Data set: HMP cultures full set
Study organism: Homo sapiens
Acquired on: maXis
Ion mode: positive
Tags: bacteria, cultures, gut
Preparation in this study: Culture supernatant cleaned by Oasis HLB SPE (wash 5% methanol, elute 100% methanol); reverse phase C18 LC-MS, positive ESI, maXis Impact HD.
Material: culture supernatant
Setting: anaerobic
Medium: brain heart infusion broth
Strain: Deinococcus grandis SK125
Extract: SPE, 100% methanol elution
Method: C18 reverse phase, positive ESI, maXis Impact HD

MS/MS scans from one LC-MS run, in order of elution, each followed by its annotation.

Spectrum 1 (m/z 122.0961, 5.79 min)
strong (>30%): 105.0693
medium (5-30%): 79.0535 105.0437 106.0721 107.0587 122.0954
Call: The ion is C8H12N+. Likely class: Benzene and substituted derivatives. Confidence 1.00.
Peak assignments: m/z 79.0535 C6H7+; m/z 105.0693 C8H9+; m/z 122.0954 C8H12N+ precursor

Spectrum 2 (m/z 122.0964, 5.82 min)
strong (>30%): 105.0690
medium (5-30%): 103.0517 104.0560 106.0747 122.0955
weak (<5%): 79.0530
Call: The ion is C8H12N+. Confidence 1.00.
Peak assignments: m/z 79.0530 C6H7+; m/z 105.0690 C8H9+; m/z 122.0955 C8H12N+ precursor

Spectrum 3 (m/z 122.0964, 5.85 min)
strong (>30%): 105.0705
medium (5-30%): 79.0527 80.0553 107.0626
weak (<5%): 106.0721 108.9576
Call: The ion is C8H12N+. Likely class: Benzene and substituted derivatives. Confidence 1.00.
Peak assignments: m/z 79.0527 C6H7+; m/z 105.0705 C8H9+

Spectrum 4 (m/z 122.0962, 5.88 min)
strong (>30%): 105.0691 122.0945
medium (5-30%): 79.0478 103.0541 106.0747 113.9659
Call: The ion is C8H12N+. Confidence 1.00.
Peak assignments: m/z 105.0691 C8H9+

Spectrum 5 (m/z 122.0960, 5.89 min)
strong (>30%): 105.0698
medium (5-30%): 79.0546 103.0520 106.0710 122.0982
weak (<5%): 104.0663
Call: The ion is C8H12N+. Confidence 0.92.
Peak assignments: m/z 79.0546 C6H7+; m/z 105.0698 C8H9+

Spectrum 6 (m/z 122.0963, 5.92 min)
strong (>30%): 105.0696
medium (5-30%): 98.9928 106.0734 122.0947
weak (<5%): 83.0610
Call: The ion is C8H12N+. Confidence 0.92.
Peak assignments: m/z 105.0696 C8H9+; m/z 122.0947 C8H12N+ precursor

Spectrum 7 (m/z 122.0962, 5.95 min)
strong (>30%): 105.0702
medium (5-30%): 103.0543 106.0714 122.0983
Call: The ion is C8H12N+. Confidence 1.00.
Peak assignments: m/z 105.0702 C8H9+

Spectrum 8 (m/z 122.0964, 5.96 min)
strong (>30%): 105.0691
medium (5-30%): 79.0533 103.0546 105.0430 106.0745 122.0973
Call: The ion is C8H12N+. Confidence 1.00.
Peak assignments: m/z 79.0533 C6H7+; m/z 105.0691 C8H9+; m/z 122.0973 C8H12N+ precursor

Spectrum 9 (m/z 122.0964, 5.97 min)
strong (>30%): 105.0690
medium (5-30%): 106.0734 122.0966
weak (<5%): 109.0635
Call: The ion is C8H12N+. Confidence 1.00.
Peak assignments: m/z 105.0690 C8H9+; m/z 122.0966 C8H12N+ precursor

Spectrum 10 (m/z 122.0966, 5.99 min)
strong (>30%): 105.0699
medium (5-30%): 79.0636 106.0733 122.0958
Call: The ion is C8H12N+. Confidence 1.00.
Peak assignments: m/z 105.0699 C8H9+; m/z 122.0958 C8H12N+ precursor

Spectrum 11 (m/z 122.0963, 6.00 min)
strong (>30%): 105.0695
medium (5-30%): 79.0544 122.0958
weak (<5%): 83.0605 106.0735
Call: The ion is C8H12N+. Confidence 1.00.
Peak assignments: m/z 79.0544 C6H7+; m/z 105.0695 C8H9+; m/z 122.0958 C8H12N+ precursor

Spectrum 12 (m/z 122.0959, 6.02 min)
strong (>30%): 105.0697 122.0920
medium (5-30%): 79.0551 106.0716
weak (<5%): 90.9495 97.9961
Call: The ion is C8H12N+. Likely class: Benzene and substituted derivatives. Confidence 1.00.
Peak assignments: m/z 79.0551 C6H7+; m/z 105.0697 C8H9+

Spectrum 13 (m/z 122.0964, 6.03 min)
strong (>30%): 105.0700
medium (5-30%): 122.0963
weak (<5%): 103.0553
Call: The ion is C8H12N+. Confidence 0.92.
Peak assignments: m/z 105.0700 C8H9+; m/z 122.0963 C8H12N+ precursor

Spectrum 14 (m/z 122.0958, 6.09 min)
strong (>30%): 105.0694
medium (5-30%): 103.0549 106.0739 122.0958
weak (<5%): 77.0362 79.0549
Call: The ion is C8H12N+. Confidence 1.00.
Peak assignments: m/z 79.0549 C6H7+; m/z 105.0694 C8H9+; m/z 122.0958 C8H12N+ precursor

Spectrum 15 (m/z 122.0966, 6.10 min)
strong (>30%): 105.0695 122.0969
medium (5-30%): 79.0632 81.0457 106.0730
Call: The ion is C8H12N+. Likely class: Benzene and substituted derivatives. Confidence 1.00.
Peak assignments: m/z 105.0695 C8H9+; m/z 122.0969 C8H12N+ precursor

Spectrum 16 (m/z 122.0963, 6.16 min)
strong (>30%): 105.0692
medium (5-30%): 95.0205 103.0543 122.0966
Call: The ion is C8H12N+. Confidence 1.00.
Peak assignments: m/z 105.0692 C8H9+; m/z 122.0966 C8H12N+ precursor

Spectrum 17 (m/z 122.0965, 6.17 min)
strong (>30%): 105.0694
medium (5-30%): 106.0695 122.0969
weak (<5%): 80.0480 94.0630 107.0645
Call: The ion is C8H12N+. Confidence 1.00.
Peak assignments: m/z 80.0480 C5H6N+; m/z 105.0694 C8H9+; m/z 122.0969 C8H12N+ precursor

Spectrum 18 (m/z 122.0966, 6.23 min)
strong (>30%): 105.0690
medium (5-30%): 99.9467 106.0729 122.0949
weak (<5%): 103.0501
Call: The ion is C8H12N+. Likely class: Benzene and substituted derivatives. Confidence 1.00.
Peak assignments: m/z 105.0690 C8H9+; m/z 122.0949 C8H12N+ precursor

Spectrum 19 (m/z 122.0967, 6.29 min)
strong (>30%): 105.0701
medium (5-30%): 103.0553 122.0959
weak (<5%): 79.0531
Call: The ion is C8H12N+. Likely class: Benzene and substituted derivatives. Confidence 1.00.
Peak assignments: m/z 79.0531 C6H7+; m/z 105.0701 C8H9+; m/z 122.0959 C8H12N+ precursor

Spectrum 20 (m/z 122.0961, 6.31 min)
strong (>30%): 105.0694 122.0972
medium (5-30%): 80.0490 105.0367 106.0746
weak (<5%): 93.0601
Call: The ion is C8H12N+. Likely class: Benzene and substituted derivatives. Confidence 1.00.
Peak assignments: m/z 80.0490 C5H6N+; m/z 105.0694 C8H9+; m/z 122.0972 C8H12N+ precursor

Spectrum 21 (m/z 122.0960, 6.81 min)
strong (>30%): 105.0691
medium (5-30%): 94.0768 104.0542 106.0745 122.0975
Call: The ion is C8H12N+. Confidence 1.00.
Peak assignments: m/z 105.0691 C8H9+; m/z 122.0975 C8H12N+ precursor

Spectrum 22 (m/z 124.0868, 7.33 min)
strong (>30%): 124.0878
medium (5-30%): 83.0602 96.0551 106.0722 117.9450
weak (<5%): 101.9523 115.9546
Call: The ion is C6H10N3+. Confidence 1.00.
Peak assignments: m/z 83.0602 C4H7N2+; m/z 96.0551 C4H6N3+; m/z 124.0878 C6H10N3+ precursor

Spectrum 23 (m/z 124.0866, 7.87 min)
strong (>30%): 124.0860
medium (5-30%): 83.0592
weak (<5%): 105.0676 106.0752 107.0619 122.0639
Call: The ion is C6H10N3+. Confidence 1.00.
Peak assignments: m/z 83.0592 C4H7N2+; m/z 124.0860 C6H10N3+ precursor

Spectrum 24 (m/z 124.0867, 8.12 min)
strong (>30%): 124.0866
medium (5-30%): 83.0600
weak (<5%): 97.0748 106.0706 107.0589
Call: The ion is C6H10N3+. Confidence 1.00.
Peak assignments: m/z 83.0600 C4H7N2+; m/z 97.0748 C5H9N2+; m/z 107.0589 C6H7N2+; m/z 124.0866 C6H10N3+ precursor

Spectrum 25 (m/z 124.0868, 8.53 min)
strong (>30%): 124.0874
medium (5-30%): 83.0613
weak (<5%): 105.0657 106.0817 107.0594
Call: The ion is C6H10N3+. Confidence 1.00.
Peak assignments: m/z 83.0613 C4H7N2+; m/z 107.0594 C6H7N2+; m/z 124.0874 C6H10N3+ precursor

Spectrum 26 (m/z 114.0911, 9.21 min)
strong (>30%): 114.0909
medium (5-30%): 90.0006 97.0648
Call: The ion is C6H12NO+. Confidence 0.98.
Peak assignments: m/z 97.0648 C6H9O+; m/z 114.0909 C6H12NO+ precursor

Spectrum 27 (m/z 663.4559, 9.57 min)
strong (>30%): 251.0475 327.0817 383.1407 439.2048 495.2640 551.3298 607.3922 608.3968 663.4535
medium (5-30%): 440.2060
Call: C42H63O4P, [M+H]+: Tris(2,4-di-tert-butylphenyl)phosphate or an isomer (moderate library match). CC(C)(C)c1ccc(OP(=O)(Oc2ccc(C(C)(C)C)cc2C(C)(C)C)Oc2ccc(C(C)(C)C)cc2C(C)(C)C)c(C(C)(C)C)c1.
Peak assignments: m/z 383.1407 C22H24O4P+; m/z 439.2048 C26H32O4P+; m/z 495.2640 C30H40O4P+; m/z 551.3298 C34H48O4P+; m/z 607.3922 C38H56O4P+; m/z 663.4535 C42H64O4P+ precursor
